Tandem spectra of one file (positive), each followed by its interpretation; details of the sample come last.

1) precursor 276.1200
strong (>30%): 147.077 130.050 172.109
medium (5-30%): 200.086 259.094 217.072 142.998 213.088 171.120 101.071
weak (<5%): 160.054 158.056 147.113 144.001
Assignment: Composition C10H18N3O6+; not identified further. Likely class: Carboxylic acids and derivatives. RT 136 s.
Annotated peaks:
  259.094 C10H15N2O6+ loss of NH3
  217.072 C9H13O6+ loss of CH5N3
  213.088 C9H13N2O4+ loss of CH5NO2
  172.109 C7H14N3O2+
  158.056 C5H8N3O3+
  147.113 C6H15N2O2+
  147.077 C5H11N2O3+
  142.998 C5H3O5+
  130.050 C5H8NO3+
  101.071 C4H9N2O+

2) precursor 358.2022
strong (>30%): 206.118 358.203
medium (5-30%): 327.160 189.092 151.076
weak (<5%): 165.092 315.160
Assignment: Composition C21H28NO4+; not identified further. Likely class: Isoquinolines and derivatives. RT 181 s.
Annotated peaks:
  358.203 C21H28NO4+ precursor
  327.160 C20H23O4+ loss of CH5N
  206.118 C12H16NO2+
  189.092 C12H13O2+
  151.076 C9H11O2+

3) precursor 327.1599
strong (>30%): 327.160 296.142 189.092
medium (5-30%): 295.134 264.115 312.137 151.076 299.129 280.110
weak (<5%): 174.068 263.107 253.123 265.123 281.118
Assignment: Composition C20H23O4+; not identified further. RT 188 s.
Annotated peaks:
  327.160 C20H23O4+ precursor
  312.137 C19H20O4+•
  299.129 C18H19O4+ loss of C2H4
  296.142 C19H20O3+•
  295.134 C19H19O3+ loss of CH4O
  281.118 C18H17O3+ loss of C2H6O
  280.110 C18H16O3+•
  265.123 C18H17O2+ loss of C2H6O2
  264.115 C18H16O2+•
  263.107 C18H15O2+ loss of C2H8O2
  253.123 C17H17O2+ loss of C3H6O2
  189.092 C12H13O2+
  151.076 C9H11O2+

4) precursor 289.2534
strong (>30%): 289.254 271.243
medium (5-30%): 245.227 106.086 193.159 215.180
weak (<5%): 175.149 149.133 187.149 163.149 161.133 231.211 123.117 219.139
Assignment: Composition C20H33O+; not identified further. RT 437 s.
Annotated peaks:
  289.254 C20H33O+ precursor
  271.243 C20H31+ loss of H2O
  245.227 C18H29+ loss of C2H4O
  231.211 C17H27+ loss of C3H6O
  215.180 C16H23+ loss of C4H10O
  193.159 C13H21O+ loss of C7H12
  187.149 C14H19+
  175.149 C13H19+
  163.149 C12H19+
  161.133 C12H17+
  149.133 C11H17+
  123.117 C9H15+

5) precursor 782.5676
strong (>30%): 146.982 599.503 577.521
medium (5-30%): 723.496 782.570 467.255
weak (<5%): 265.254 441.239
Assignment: Composition C42H82NNaO8P+; not identified further. Likely class: Glycerophospholipids. RT 1217 s.
Annotated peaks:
  782.570 C42H82NNaO8P+ precursor
  723.496 C39H73NaO8P+ loss of C3H9N
  577.521 C37H69O4+
  467.255 C23H41NaO6P+
  146.982 C2H5NaO4P+

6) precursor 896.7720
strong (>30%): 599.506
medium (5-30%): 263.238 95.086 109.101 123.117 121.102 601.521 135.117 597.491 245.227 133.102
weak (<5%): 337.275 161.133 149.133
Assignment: Level 3: TG 54:6 | C57H98O6 | [M+NH4]+. RT 1604 s.
Annotated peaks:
  601.521 C39H69O4+
  599.506 C39H67O4+
  597.491 C39H65O4+
  337.275 C21H37O3+
  263.238 C18H31O+
  245.227 C18H29+
  161.133 C12H17+
  149.133 C11H17+
  135.117 C10H15+
  133.102 C10H13+
  123.117 C9H15+
  121.102 C9H13+
  109.101 C8H13+
  95.086 C7H11+

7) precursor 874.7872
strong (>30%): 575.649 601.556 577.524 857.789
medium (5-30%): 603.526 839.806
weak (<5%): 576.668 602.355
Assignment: Composition C55H104NO6+; not identified further. Likely class: Glycerolipids. RT 1654 s.
Annotated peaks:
  857.789 C55H103NO5+•
  603.526 C38H69NO4+•
  601.556 C40H73O3+
  575.649 C41H83+

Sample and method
MS platform: LTQ Velos ETD
Run type: pooled QC
Method: LC-MS/MS lipidomics, positive mode
Study: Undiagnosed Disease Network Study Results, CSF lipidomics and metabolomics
